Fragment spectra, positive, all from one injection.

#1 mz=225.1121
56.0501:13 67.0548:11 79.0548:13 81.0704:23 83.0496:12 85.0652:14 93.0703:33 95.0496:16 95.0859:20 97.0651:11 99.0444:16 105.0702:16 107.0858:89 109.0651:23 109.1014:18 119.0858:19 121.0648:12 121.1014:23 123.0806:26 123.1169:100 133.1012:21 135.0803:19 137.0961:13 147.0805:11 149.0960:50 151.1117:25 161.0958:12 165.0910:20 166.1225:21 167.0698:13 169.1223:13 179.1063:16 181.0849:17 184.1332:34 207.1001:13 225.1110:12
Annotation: Ion formula C12H17O4+; adduct and structure open. Elutes at 1.9 min.
Peak formulas, by exact mass: 67.0548: C5H7+ | 79.0548: C6H7+ | 81.0704: C6H9+ | 83.0496: C5H7O+ | 85.0652: C5H9O+ | 93.0703: C7H9+ | 95.0496: C6H7O+ | 95.0859: C7H11+ | 97.0651: C6H9O+ | 99.0444: C5H7O2+ | 105.0702: C8H9+ | 107.0858: C8H11+ | 109.0651: C7H9O+ | 109.1014: C8H13+ | 119.0858: C9H11+ | 121.0648: C8H9O+ | 123.1169: C9H15+ | 137.0961: C9H13O+ loss of C3H4O3 | 151.1117: C10H15O+ loss of C2H2O3 | 161.0958: C11H13O+ loss of CH2O2 + H2O | 165.0910: C10H13O2+ loss of C2H4O2 | 167.0698: C9H11O3+ loss of C3H6O | 169.1223: C10H17O2+ loss of C2O2 | 179.1063: C11H15O2+ loss of CH2O2 | 225.1110: C12H17O4+ precursor

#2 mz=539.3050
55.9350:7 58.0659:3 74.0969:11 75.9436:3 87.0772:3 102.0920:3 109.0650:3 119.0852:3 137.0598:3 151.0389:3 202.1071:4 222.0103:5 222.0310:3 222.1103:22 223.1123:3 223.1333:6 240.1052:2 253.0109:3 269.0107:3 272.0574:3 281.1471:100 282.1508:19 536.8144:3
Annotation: Unknown. Elutes at 2.0 min.

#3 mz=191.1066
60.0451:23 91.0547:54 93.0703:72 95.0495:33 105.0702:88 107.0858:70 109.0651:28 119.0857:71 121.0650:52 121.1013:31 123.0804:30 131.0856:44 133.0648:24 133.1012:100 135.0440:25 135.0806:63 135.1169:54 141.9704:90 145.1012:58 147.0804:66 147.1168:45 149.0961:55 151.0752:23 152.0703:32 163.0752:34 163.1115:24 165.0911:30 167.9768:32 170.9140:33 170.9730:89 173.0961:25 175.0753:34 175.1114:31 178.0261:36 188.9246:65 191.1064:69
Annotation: Ion formula C12H15O2+; adduct and structure open. Elutes at 2.0 min.
Peak formulas, by exact mass: 91.0547: C7H7+ | 93.0703: C7H9+ loss of C5H6O2 | 95.0495: C6H7O+ loss of C6H8O | 105.0702: C8H9+ loss of C4H6O2 | 107.0858: C8H11+ loss of C4H4O2 | 109.0651: C7H9O+ loss of C5H6O | 119.0857: C9H11+ loss of C3H4O2 | 121.0650: C8H9O+ loss of C4H6O | 133.0648: C9H9O+ loss of C3H6O | 135.0440: C8H7O2+ loss of C4H8 | 135.1169: C10H15+ loss of C2O2 | 147.1168: C11H15+ loss of CO2 | 151.0752: C9H11O2+ loss of C3H4 | 163.0752: C10H11O2+ loss of C2H4 | 163.1115: C11H15O+ loss of CO | 165.0911: C10H13O2+ loss of C2H2 | 173.0961: C12H13O+ loss of H2O | 175.0753: C11H11O2+ loss of CH4 | 191.1064: C12H15O2+ precursor

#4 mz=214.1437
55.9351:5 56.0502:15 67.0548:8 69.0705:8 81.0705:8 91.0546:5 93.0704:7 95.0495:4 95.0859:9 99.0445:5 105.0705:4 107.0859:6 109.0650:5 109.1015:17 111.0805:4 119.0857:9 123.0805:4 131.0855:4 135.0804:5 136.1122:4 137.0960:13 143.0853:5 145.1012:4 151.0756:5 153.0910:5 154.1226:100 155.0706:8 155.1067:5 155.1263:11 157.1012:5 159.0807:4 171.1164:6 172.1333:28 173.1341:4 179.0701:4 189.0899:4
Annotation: Ion formula C11H20NO3+; adduct and structure open. Elutes at 2.0 min.
Peak formulas, by exact mass: 56.0502: C3H6N+ | 67.0548: C5H7+ | 69.0705: C5H9+ | 81.0705: C6H9+ | 91.0546: C7H7+ | 93.0704: C7H9+ | 95.0859: C7H11+ | 99.0445: C5H7O2+ | 105.0705: C8H9+ | 107.0859: C8H11+ | 109.0650: C7H9O+ | 109.1015: C8H13+ | 111.0805: C7H11O+ | 119.0857: C9H11+ loss of C2H9NO3 | 136.1122: C9H14N+ loss of C2H6O3 | 137.0960: C9H13O+ loss of C2H7NO2 | 143.0853: C11H11+ loss of H9NO3 | 151.0756: C9H11O2+ loss of C2H9NO | 153.0910: C9H13O2+ loss of C2H7NO | 154.1226: C9H16NO+ loss of C2H4O2 | 155.0706: C8H11O3+ loss of C3H9N | 155.1067: C9H15O2+ loss of C2H5NO | 172.1333: C9H18NO2+ loss of C2H2O

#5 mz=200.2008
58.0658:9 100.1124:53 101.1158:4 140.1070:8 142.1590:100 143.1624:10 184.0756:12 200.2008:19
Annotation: C12H26NO+; most likely C12H25NO as [M+H]+. No structure assigned. Elutes at 2.0 min.
Peak formulas, by exact mass: 58.0658: C3H8N+ | 100.1124: C6H14N+ | 142.1590: C9H20N+ loss of C3H6O | 200.2008: C12H26NO+ precursor
Candidates for C12H25NO [M+H]+, with the chance of each: 4-(dibutylamino)butan-2-one, CCCCN(CCCC)CCC(C)=O 39% | other 61%

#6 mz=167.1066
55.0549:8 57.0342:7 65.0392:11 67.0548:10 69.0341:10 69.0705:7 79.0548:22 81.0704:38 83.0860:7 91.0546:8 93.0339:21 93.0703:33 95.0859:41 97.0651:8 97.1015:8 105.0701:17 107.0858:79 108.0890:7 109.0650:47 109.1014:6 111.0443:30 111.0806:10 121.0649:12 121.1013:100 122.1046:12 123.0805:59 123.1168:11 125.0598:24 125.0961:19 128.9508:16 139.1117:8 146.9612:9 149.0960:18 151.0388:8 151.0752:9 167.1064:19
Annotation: Ion formula C10H15O2+; adduct and structure open. Elutes at 2.0 min.
Peak formulas, by exact mass: 55.0549: C4H7+ | 57.0342: C3H5O+ | 65.0392: C5H5+ | 67.0548: C5H7+ | 69.0341: C4H5O+ loss of C6H10O | 69.0705: C5H9+ loss of C5H6O2 | 79.0548: C6H7+ loss of C4H8O2 | 81.0704: C6H9+ loss of C4H6O2 | 83.0860: C6H11+ loss of C4H4O2 | 91.0546: C7H7+ loss of C3H8O2 | 93.0339: C6H5O+ loss of C4H10O | 93.0703: C7H9+ loss of C3H6O2 | 95.0859: C7H11+ loss of C3H4O2 | 97.0651: C6H9O+ loss of C4H6O | 97.1015: C7H13+ loss of C3H2O2 | 105.0701: C8H9+ loss of C2H6O2 | 107.0858: C8H11+ loss of C2H4O2 | 109.0650: C7H9O+ loss of C3H6O | 109.1014: C8H13+ loss of C2H2O2 | 111.0443: C6H7O2+ loss of C4H8 | 111.0806: C7H11O+ loss of C3H4O | 121.0649: C8H9O+ loss of C2H6O | 123.1168: C9H15+ loss of CO2 | 125.0598: C7H9O2+ loss of C3H6 | 125.0961: C8H13O+ loss of C2H2O | 139.1117: C9H15O+ loss of CO | 151.0752: C9H11O2+ loss of CH4 | 167.1064: C10H15O2+ precursor

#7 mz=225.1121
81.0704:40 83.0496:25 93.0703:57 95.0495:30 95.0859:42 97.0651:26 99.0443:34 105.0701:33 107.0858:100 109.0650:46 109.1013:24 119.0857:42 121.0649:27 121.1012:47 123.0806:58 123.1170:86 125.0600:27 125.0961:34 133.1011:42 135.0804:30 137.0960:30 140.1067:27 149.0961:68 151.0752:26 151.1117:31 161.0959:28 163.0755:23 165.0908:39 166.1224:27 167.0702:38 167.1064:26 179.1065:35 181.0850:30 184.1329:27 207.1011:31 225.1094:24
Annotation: Ion formula C12H17O4+; adduct and structure open. Elutes at 2.0 min.
Peak formulas, by exact mass: 81.0704: C6H9+ | 83.0496: C5H7O+ | 93.0703: C7H9+ | 95.0495: C6H7O+ | 95.0859: C7H11+ | 97.0651: C6H9O+ | 99.0443: C5H7O2+ | 105.0701: C8H9+ | 107.0858: C8H11+ | 109.0650: C7H9O+ | 109.1013: C8H13+ | 119.0857: C9H11+ | 121.0649: C8H9O+ | 123.1170: C9H15+ | 125.0600: C7H9O2+ | 125.0961: C8H13O+ | 137.0960: C9H13O+ loss of C3H4O3 | 151.0752: C9H11O2+ loss of C3H6O2 | 151.1117: C10H15O+ loss of C2H2O3 | 161.0959: C11H13O+ loss of CH2O2 + H2O | 163.0755: C10H11O2+ loss of C2H6O2 | 165.0908: C10H13O2+ loss of C2H4O2 | 167.0702: C9H11O3+ loss of C3H6O | 167.1064: C10H15O2+ loss of C2H2O2 | 179.1065: C11H15O2+ loss of CH2O2 | 207.1011: C12H15O3+ loss of H2O

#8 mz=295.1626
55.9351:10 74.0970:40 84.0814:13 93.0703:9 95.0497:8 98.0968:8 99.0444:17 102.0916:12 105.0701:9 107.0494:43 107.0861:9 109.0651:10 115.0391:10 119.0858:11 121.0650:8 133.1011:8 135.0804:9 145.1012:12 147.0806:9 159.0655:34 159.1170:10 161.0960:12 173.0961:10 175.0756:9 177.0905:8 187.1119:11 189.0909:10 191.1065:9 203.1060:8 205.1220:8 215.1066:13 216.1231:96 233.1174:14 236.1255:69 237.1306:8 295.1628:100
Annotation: Ion formula C13H24N2NaO4+; adduct and structure open. This ion alone may not settle the call. Elutes at 2.1 min.
Peak formulas, by exact mass: 74.0970: C4H12N+ | 84.0814: C5H10N+ | 93.0703: C7H9+ | 95.0497: C6H7O+ | 98.0968: C6H12N+ | 99.0444: C5H7O2+ | 102.0916: C5H12NO+ | 105.0701: C8H9+ | 107.0494: C7H7O+ | 107.0861: C8H11+ | 109.0651: C7H9O+ | 115.0391: C5H7O3+ | 119.0858: C9H11+ | 121.0650: C8H9O+ | 159.0655: C7H11O4+ | 161.0960: C11H13O+ | 173.0961: C12H13O+ | 175.0756: C11H11O2+ | 177.0905: C11H13O2+ | 189.0909: C12H13O2+ | 191.1065: C12H15O2+ | 205.1220: C13H17O2+ loss of H7N2NaO2 | 216.1231: C10H18NO4+ loss of C3H6NNa | 236.1255: C11H19NNaO3+ loss of C2H5NO | 295.1628: C13H24N2NaO4+ precursor

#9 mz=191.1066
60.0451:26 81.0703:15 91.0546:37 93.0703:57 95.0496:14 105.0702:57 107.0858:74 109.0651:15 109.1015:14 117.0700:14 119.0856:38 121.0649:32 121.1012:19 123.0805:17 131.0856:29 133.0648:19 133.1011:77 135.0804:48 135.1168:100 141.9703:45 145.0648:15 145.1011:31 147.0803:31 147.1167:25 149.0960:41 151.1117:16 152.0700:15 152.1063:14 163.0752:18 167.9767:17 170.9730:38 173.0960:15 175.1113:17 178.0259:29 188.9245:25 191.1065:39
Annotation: Ion formula C12H15O2+; adduct and structure open. Elutes at 2.1 min.
Peak formulas, by exact mass: 81.0703: C6H9+ | 91.0546: C7H7+ | 93.0703: C7H9+ loss of C5H6O2 | 95.0496: C6H7O+ loss of C6H8O | 105.0702: C8H9+ loss of C4H6O2 | 107.0858: C8H11+ loss of C4H4O2 | 109.0651: C7H9O+ loss of C5H6O | 109.1015: C8H13+ loss of C4H2O2 | 117.0700: C9H9+ loss of C3H6O2 | 119.0856: C9H11+ loss of C3H4O2 | 121.0649: C8H9O+ loss of C4H6O | 133.0648: C9H9O+ loss of C3H6O | 135.1168: C10H15+ loss of C2O2 | 145.0648: C10H9O+ loss of C2H6O | 147.1167: C11H15+ loss of CO2 | 163.0752: C10H11O2+ loss of C2H4 | 173.0960: C12H13O+ loss of H2O | 191.1065: C12H15O2+ precursor

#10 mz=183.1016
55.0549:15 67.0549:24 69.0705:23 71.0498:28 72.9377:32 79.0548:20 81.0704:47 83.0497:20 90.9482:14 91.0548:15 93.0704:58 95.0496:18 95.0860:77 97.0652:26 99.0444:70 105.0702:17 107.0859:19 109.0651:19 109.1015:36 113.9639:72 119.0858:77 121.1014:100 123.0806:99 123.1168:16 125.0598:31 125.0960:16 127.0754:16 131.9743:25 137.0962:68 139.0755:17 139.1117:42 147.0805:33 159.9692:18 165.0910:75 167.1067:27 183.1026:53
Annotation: C10H15O3+; most likely C10H14O3 as [M+H]+. No structure assigned. Elutes at 2.1 min.
Peak formulas, by exact mass: 55.0549: C4H7+ | 67.0549: C5H7+ | 69.0705: C5H9+ | 71.0498: C4H7O+ | 79.0548: C6H7+ | 81.0704: C6H9+ | 83.0497: C5H7O+ | 91.0548: C7H7+ loss of C3H8O3 | 93.0704: C7H9+ loss of C3H6O3 | 95.0496: C6H7O+ loss of C4H8O2 | 95.0860: C7H11+ loss of C3H4O3 | 97.0652: C6H9O+ loss of C4H6O2 | 99.0444: C5H7O2+ loss of C5H8O | 105.0702: C8H9+ loss of C2H6O3 | 107.0859: C8H11+ loss of C2H4O3 | 109.0651: C7H9O+ loss of C3H6O2 | 109.1015: C8H13+ loss of C2H2O3 | 119.0858: C9H11+ loss of CH2O2 + H2O | 125.0598: C7H9O2+ loss of C3H6O | 125.0960: C8H13O+ loss of C2H2O2 | 127.0754: C7H11O2+ loss of C3H4O | 137.0962: C9H13O+ loss of CH2O2 | 139.0755: C8H11O2+ loss of C2H4O | 139.1117: C9H15O+ loss of CO2 | 165.0910: C10H13O2+ loss of H2O | 183.1026: C10H15O3+ precursor

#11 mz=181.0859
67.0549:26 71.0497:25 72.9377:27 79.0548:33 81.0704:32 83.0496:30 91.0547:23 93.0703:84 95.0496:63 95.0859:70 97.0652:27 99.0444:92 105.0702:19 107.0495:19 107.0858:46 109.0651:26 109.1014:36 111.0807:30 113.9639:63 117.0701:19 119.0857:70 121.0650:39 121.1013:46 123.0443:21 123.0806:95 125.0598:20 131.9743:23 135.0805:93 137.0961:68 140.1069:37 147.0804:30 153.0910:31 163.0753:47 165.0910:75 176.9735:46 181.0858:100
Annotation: Ion formula C10H13O3+; adduct and structure open. Elutes at 2.1 min.
Peak formulas, by exact mass: 67.0549: C5H7+ | 71.0497: C4H7O+ | 79.0548: C6H7+ | 81.0704: C6H9+ | 83.0496: C5H7O+ loss of C5H6O2 | 91.0547: C7H7+ loss of C3H6O3 | 93.0703: C7H9+ loss of C3H4O3 | 95.0496: C6H7O+ loss of C4H6O2 | 95.0859: C7H11+ loss of C3H2O3 | 97.0652: C6H9O+ loss of C4H4O2 | 99.0444: C5H7O2+ loss of C5H6O | 105.0702: C8H9+ loss of C2H4O3 | 107.0495: C7H7O+ loss of C3H6O2 | 107.0858: C8H11+ loss of C2H2O3 | 109.0651: C7H9O+ loss of C3H4O2 | 109.1014: C8H13+ loss of C2O3 | 111.0807: C7H11O+ loss of C3H2O2 | 117.0701: C9H9+ loss of CH2O2 + H2O | 119.0857: C9H11+ loss of CH2O3 | 121.0650: C8H9O+ loss of C2H4O2 | 123.0443: C7H7O2+ loss of C3H6O | 125.0598: C7H9O2+ loss of C3H4O | 137.0961: C9H13O+ loss of CO2 | 153.0910: C9H13O2+ loss of CO | 163.0753: C10H11O2+ loss of H2O | 181.0858: C10H13O3+ precursor

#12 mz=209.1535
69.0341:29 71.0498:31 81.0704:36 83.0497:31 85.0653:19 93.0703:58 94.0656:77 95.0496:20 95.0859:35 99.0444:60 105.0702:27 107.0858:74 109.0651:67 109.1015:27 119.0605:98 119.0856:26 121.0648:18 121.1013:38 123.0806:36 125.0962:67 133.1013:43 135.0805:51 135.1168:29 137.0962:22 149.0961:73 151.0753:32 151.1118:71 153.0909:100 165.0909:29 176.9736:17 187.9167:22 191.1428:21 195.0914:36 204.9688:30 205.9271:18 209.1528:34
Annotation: C13H21O2+; most likely C13H20O2 as [M+H]+. No structure assigned. Elutes at 2.1 min.
Peak formulas, by exact mass: 69.0341: C4H5O+ | 71.0498: C4H7O+ | 81.0704: C6H9+ | 83.0497: C5H7O+ | 85.0653: C5H9O+ | 93.0703: C7H9+ | 95.0496: C6H7O+ | 95.0859: C7H11+ | 99.0444: C5H7O2+ | 105.0702: C8H9+ | 107.0858: C8H11+ | 109.0651: C7H9O+ | 109.1015: C8H13+ | 119.0856: C9H11+ loss of C4H10O2 | 125.0962: C8H13O+ loss of C5H8O | 135.1168: C10H15+ loss of C3H6O2 | 137.0962: C9H13O+ loss of C4H8O | 151.0753: C9H11O2+ loss of C4H10 | 151.1118: C10H15O+ loss of C3H6O | 153.0909: C9H13O2+ loss of C4H8 | 165.0909: C10H13O2+ loss of C3H8 | 191.1428: C13H19O+ loss of H2O | 209.1528: C13H21O2+ precursor

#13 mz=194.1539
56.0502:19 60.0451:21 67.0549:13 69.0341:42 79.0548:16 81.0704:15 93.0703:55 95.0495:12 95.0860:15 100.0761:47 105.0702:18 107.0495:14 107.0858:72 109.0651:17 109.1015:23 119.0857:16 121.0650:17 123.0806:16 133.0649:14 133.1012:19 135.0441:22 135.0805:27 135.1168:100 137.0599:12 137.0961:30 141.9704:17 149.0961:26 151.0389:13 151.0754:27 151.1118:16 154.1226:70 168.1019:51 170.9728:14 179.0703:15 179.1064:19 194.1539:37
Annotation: Ion formula C12H20NO+; adduct and structure open. Elutes at 2.1 min.
Peak formulas, by exact mass: 56.0502: C3H6N+ | 60.0451: C2H6NO+ | 67.0549: C5H7+ | 69.0341: C4H5O+ | 79.0548: C6H7+ | 81.0704: C6H9+ | 93.0703: C7H9+ | 95.0495: C6H7O+ loss of C6H13N | 95.0860: C7H11+ loss of C5H9NO | 100.0761: C5H10NO+ loss of C7H10 | 105.0702: C8H9+ loss of C4H11NO | 107.0495: C7H7O+ loss of C5H13N | 107.0858: C8H11+ loss of C4H9NO | 109.0651: C7H9O+ loss of C5H11N | 109.1015: C8H13+ loss of C4H7NO | 119.0857: C9H11+ loss of C3H9NO | 121.0650: C8H9O+ loss of C4H11N | 135.1168: C10H15+ loss of C2H5NO | 137.0961: C9H13O+ loss of C3H7N | 151.1118: C10H15O+ loss of C2H5N | 154.1226: C9H16NO+ loss of C3H4 | 194.1539: C12H20NO+ precursor

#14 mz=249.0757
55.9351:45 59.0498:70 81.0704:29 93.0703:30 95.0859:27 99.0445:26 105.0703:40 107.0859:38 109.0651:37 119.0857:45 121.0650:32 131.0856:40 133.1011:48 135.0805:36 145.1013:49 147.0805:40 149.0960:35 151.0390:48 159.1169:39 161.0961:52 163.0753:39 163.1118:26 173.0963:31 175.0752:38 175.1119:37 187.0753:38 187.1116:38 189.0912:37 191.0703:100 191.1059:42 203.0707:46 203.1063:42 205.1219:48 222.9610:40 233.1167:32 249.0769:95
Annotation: Ion formula C13H13O5+; adduct and structure open. Elutes at 2.1 min.
Peak formulas, by exact mass: 59.0498: C3H7O+ | 81.0704: C6H9+ | 93.0703: C7H9+ | 99.0445: C5H7O2+ | 105.0703: C8H9+ | 109.0651: C7H9O+ | 119.0857: C9H11+ | 121.0650: C8H9O+ | 151.0390: C8H7O3+ loss of C5H6O2 | 161.0961: C11H13O+ loss of C2O4 | 163.0753: C10H11O2+ loss of C3H2O3 | 175.0752: C11H11O2+ loss of C2H2O3 | 187.0753: C12H11O2+ loss of CH2O3 | 191.0703: C11H11O3+ loss of C2H2O2 | 203.0707: C12H11O3+ loss of CH2O2 | 249.0769: C13H13O5+ precursor

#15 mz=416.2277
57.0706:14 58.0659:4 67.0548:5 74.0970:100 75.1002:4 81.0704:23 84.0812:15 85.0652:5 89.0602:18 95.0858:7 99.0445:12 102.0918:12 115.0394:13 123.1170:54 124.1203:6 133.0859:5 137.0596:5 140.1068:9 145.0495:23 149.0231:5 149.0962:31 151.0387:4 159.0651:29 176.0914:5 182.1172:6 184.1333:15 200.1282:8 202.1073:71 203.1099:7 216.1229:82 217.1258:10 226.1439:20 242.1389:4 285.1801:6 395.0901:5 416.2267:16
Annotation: C20H34NO8+; most likely C20H33NO8 as [M+H]+. No structure assigned. Elutes at 2.2 min.
Peak formulas, by exact mass: 57.0706: C4H9+ | 58.0659: C3H8N+ | 67.0548: C5H7+ | 74.0970: C4H12N+ | 81.0704: C6H9+ | 84.0812: C5H10N+ | 85.0652: C5H9O+ | 89.0602: C4H9O2+ | 95.0858: C7H11+ | 99.0445: C5H7O2+ | 102.0918: C5H12NO+ | 115.0394: C5H7O3+ | 123.1170: C9H15+ | 137.0596: C8H9O2+ | 140.1068: C8H14NO+ | 145.0495: C6H9O4+ | 149.0231: C8H5O3+ | 151.0387: C8H7O3+ | 159.0651: C7H11O4+ | 176.0914: C7H14NO4+ | 182.1172: C10H16NO2+ | 184.1333: C10H18NO2+ | 200.1282: C10H18NO3+ | 202.1073: C9H16NO4+ | 216.1229: C10H18NO4+ | 226.1439: C12H20NO3+ | 242.1389: C12H20NO4+ | 416.2267: C20H34NO8+ precursor

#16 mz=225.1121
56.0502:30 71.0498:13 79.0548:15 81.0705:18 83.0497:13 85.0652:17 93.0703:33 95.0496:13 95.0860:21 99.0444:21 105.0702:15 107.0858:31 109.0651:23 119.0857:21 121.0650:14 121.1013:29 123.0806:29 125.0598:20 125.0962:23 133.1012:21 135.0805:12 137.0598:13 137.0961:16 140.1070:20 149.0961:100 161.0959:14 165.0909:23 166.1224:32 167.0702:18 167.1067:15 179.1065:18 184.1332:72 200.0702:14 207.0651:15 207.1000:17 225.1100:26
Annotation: Ion formula C12H17O4+; adduct and structure open. Elutes at 2.2 min.
Peak formulas, by exact mass: 71.0498: C4H7O+ | 79.0548: C6H7+ | 81.0705: C6H9+ | 83.0497: C5H7O+ | 85.0652: C5H9O+ | 93.0703: C7H9+ | 95.0496: C6H7O+ | 95.0860: C7H11+ | 99.0444: C5H7O2+ | 105.0702: C8H9+ | 107.0858: C8H11+ | 109.0651: C7H9O+ | 119.0857: C9H11+ | 121.0650: C8H9O+ | 125.0598: C7H9O2+ | 125.0962: C8H13O+ | 137.0598: C8H9O2+ loss of C4H8O2 | 137.0961: C9H13O+ loss of C3H4O3 | 161.0959: C11H13O+ loss of CH2O2 + H2O | 165.0909: C10H13O2+ loss of C2H4O2 | 167.0702: C9H11O3+ loss of C3H6O | 167.1067: C10H15O2+ loss of C2H2O2 | 179.1065: C11H15O2+ loss of CH2O2 | 225.1100: C12H17O4+ precursor

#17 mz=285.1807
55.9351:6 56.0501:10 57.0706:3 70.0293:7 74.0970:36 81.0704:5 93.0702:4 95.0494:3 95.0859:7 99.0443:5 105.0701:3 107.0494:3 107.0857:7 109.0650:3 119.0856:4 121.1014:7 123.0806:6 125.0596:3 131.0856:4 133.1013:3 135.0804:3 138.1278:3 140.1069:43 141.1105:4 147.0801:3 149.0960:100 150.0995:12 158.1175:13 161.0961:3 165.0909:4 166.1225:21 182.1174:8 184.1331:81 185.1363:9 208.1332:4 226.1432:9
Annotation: Ion formula C14H25N2O4+; adduct and structure open. This ion alone may not settle the call. Elutes at 2.2 min.
Peak formulas, by exact mass: 56.0501: C3H6N+ | 70.0293: C3H4NO+ | 74.0970: C4H12N+ | 81.0704: C6H9+ | 95.0859: C7H11+ | 99.0443: C5H7O2+ | 107.0857: C8H11+ | 119.0856: C9H11+ | 140.1069: C8H14NO+ | 158.1175: C8H16NO2+ | 166.1225: C10H16NO+ | 182.1174: C10H16NO2+ | 184.1331: C10H18NO2+ | 208.1332: C12H18NO2+ loss of C2H7NO2

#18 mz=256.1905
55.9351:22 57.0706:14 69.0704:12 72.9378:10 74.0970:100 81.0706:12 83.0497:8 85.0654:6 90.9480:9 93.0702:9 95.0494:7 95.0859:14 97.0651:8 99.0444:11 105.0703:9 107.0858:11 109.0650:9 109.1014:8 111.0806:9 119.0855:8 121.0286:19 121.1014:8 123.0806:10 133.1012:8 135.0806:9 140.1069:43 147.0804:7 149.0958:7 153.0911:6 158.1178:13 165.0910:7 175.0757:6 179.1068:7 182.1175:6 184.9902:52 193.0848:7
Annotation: Ion formula C14H26NO3+; adduct and structure open. Elutes at 2.2 min.
Peak formulas, by exact mass: 57.0706: C4H9+ | 69.0704: C5H9+ | 81.0706: C6H9+ | 83.0497: C5H7O+ | 85.0654: C5H9O+ | 93.0702: C7H9+ | 95.0494: C6H7O+ | 95.0859: C7H11+ | 97.0651: C6H9O+ | 99.0444: C5H7O2+ | 105.0703: C8H9+ | 107.0858: C8H11+ | 109.0650: C7H9O+ | 109.1014: C8H13+ | 111.0806: C7H11O+ | 119.0855: C9H11+ | 121.0286: C7H5O2+ | 153.0911: C9H13O2+ | 158.1178: C8H16NO2+ loss of C6H10O | 179.1068: C11H15O2+ loss of C3H11NO | 182.1175: C10H16NO2+ loss of C4H10O

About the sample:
Source given for the study: environmental samples
Instrument: Q Exactive HF
Preparation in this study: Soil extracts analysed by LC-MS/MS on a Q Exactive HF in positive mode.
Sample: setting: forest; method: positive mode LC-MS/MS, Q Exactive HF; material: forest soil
Data set: Tuebingen Forest Soil Meta-Metabolome
